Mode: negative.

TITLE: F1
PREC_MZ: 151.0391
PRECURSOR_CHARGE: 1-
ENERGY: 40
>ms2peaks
1. 75.0040 : 2%
2. 77.0383 : 1%
3. 79.0541 : 1%
4. 87.0036 : 1%
5. 93.0333 : 12% <C6H5O- (C2H2O2 lost)>
6. 95.0488 : 4% <C6H7O- (C2O2 lost)>
7. 105.0332 : 4% <C7H5O- (CH2O2 lost)>
8. 106.9917 : 3%
9. 107.0489 : 55% <C7H7O- (CO2 lost)>
10. 108.0196 : 2%
11. 108.0517 : 1%
12. 121.0284 : 7% <C7H5O2- (CH2O lost)>
13. 122.9510 : 2%
14. 123.0439 : 42% <C7H7O2- (CO lost)>
15. 124.0473 : 1%
16. 130.9931 : 8%
17. 133.0282 : 7% <C8H5O2- (H2O lost)>
18. 134.0240 : 2%
19. 149.0235 : 2%
20. 151.0390 : 100% <precursor>
Result: Ion formula C8H7O3-; adduct and structure open. Observed at 5.2 min.

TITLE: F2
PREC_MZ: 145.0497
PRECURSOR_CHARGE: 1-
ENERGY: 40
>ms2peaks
1. 51.9091 : 3%
2. 80.9947 : 7%
3. 81.0332 : 11% <C5H5O- (CH2O2 + H2O lost)>
4. 83.0490 : 100% <C5H7O- (CH2O3 lost)>
5. 100.9322 : 5%
6. 101.0596 : 97% <C5H9O2- (CO2 lost)>
7. 102.0626 : 5%
8. 104.9945 : 19%
9. 115.9194 : 38%
10. 125.0013 : 4%
11. 127.0387 : 7% <C6H7O3- (H2O lost)>
12. 145.0495 : 61% <precursor>
Result: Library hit: adipic acid; C6H10O4; [M-H]-; O=C(O)CCCCC(=O)O. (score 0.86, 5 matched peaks). Observed at 5.3 min.

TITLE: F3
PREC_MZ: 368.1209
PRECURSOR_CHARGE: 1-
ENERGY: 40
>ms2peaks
1. 106.0272 : 3%
2. 133.0146 : 2%
3. 133.0507 : 6%
4. 149.0331 : 10%
5. 176.0568 : 31% <C7H6N5O->
6. 192.0874 : 4%
7. 204.0519 : 100% <C8H6N5O2->
8. 205.0552 : 2%
9. 236.0780 : 8% <C9H10N5O3->
10. 336.0944 : 8% <C13H14N5O6- (CH4O lost)>
11. 368.1202 : 36% <precursor>
Result: C14H18N5O7-; most likely C14H19N5O7 as [M-H]-. No structure assigned. Likely class: Purine nucleosides. Observed at 5.3 min.
Chance of each structure for C14H19N5O7 [M-H]-: N2-(1-Methoxycarbonylethyl)guanosine, COC(=O)C(C)Nc1nc2c(ncn2C2OC(CO)C(O)C2O)c(=O)[nH]1: 0.46; none of these: 0.54

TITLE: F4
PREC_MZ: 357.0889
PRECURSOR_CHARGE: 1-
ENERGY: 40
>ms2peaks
1. 78.9579 : 100% <O3P->
2. 96.9683 : 31% <H2O4P->
3. 357.0889 : 64% <precursor>
Result: Ion formula C11H22N2O7PS-; adduct and structure open. Observed at 5.3 min.

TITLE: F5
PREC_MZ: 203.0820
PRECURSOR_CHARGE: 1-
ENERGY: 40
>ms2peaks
1. 59.0126 : 6%
2. 72.0078 : 19% <C2H2NO2->
3. 74.0234 : 26% <C2H4NO2->
4. 75.0040 : 7%
5. 116.0493 : 84% <C8H6N- (C3H5NO2 lost)>
6. 116.9947 : 13%
7. 119.0096 : 3%
8. 131.0484 : 2%
9. 133.0509 : 3%
10. 135.0437 : 3%
11. 138.9999 : 3%
12. 142.0649 : 25% <C10H8N- (CH3NO2 lost)>
13. 143.0692 : 2%
14. 154.9922 : 5%
15. 159.0913 : 20% <C10H11N2- (CO2 lost)>
16. 162.9996 : 2%
17. 176.0564 : 5%
18. 182.9866 : 13%
19. 183.0044 : 2%
20. 185.0450 : 2%
21. 186.0549 : 6% <C11H8NO2- (NH3 lost)>
22. 203.0817 : 100% <precursor>
Result: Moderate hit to Tryptophan, c1[nH]c2ccccc2c1CC(N)C(=O)O; C11H12N2O2 as [M-H]-. The formula is firmer than the structure. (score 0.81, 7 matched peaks). Observed at 5.3 min.

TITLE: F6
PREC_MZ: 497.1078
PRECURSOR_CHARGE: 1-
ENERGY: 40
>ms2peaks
1. 78.9578 : 96% <O3P->
2. 88.0389 : 5%
3. 96.9684 : 100% <H2O4P->
4. 126.8938 : 4%
5. 127.0493 : 5%
6. 138.9791 : 4% <C2H4O5P->
7. 155.9776 : 4%
8. 180.0769 : 5%
9. 199.0011 : 23%
10. 213.0157 : 12%
11. 254.0911 : 7%
12. 283.0824 : 8%
13. 297.0977 : 16%
14. 367.6676 : 4%
15. 391.9915 : 5%
16. 409.9984 : 9%
17. 452.0115 : 8%
18. 497.1056 : 38% <precursor>
Result: Level 3: related to the [M-H]- ion of flavin mononucleotide, Cc1cc2nc3c(=O)[nH]c(=O)nc-3n(CC(O)C(O)C(O)COP(=O)(O)O)c2cc1C, with +C2H2O (+42.0106 Da). Formula C19H23N4O10P, [M-H]-. Treat the relationship as a lead only. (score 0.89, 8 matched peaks). Observed at 5.3 min.

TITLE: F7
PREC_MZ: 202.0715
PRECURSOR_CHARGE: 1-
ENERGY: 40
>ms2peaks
1. 58.0285 : 3%
2. 59.0126 : 100% <C2H3O2->
3. 75.0036 : 3%
4. 87.0071 : 5%
5. 88.0391 : 16% <C3H6NO2->
6. 89.0232 : 3%
7. 98.0597 : 6% <C5H8NO->
8. 99.0076 : 3%
9. 100.0390 : 9% <C4H6NO2->
10. 114.0547 : 6% <C5H8NO2- (C3H4O3 lost)>
11. 116.9945 : 7%
12. 125.8713 : 4%
13. 126.0549 : 14% <C6H8NO2- (C2H4O3 lost)>
14. 130.0495 : 27% <C5H8NO3- (C3H4O2 lost)>
15. 142.0496 : 5% <C6H8NO3- (C2H4O2 lost)>
16. 154.9913 : 5%
17. 182.9868 : 10%
18. 202.0712 : 5% <precursor>
Result: Ion formula C8H12NO5-; adduct and structure open. Observed at 5.2 min.

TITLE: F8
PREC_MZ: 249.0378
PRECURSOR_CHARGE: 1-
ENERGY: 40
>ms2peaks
1. 72.9920 : 5% <C2HO3->
2. 101.0198 : 4%
3. 112.9843 : 44% <C2H2NaO4->
4. 116.9946 : 4%
5. 118.9938 : 3%
6. 119.0491 : 11% <C8H7O->
7. 125.0030 : 4%
8. 128.9962 : 3%
9. 135.0438 : 22% <C8H7O2->
10. 137.0594 : 5% <C8H9O2->
11. 144.9894 : 3%
12. 145.0095 : 8%
13. 163.0390 : 27% <C9H7O3- (CH3NaO3 lost)>
14. 164.9958 : 5%
15. 178.9951 : 3%
16. 181.0497 : 100% <C9H9O4- (CHNaO2 lost)>
17. 185.0024 : 3%
18. 185.0228 : 4%
19. 188.9976 : 3%
20. 203.0312 : 10% <C9H8NaO4- (CH2O2 lost)>
21. 228.9913 : 4%
22. 231.0065 : 2%
Result: Ion formula C10H10NaO6-; adduct and structure open. Another ion of the same compound would help confirm this. Observed at 5.3 min.

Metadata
Organism: Edwardsiella tarda
Acquired on: Agilent 6470A
Medium: M9 minimal medium
Treatment: control (no arginine)
Strain: ATCC 15947
Material: Bacterial cells
Time: 5 h
This injection: sample source: Wild-type
Title: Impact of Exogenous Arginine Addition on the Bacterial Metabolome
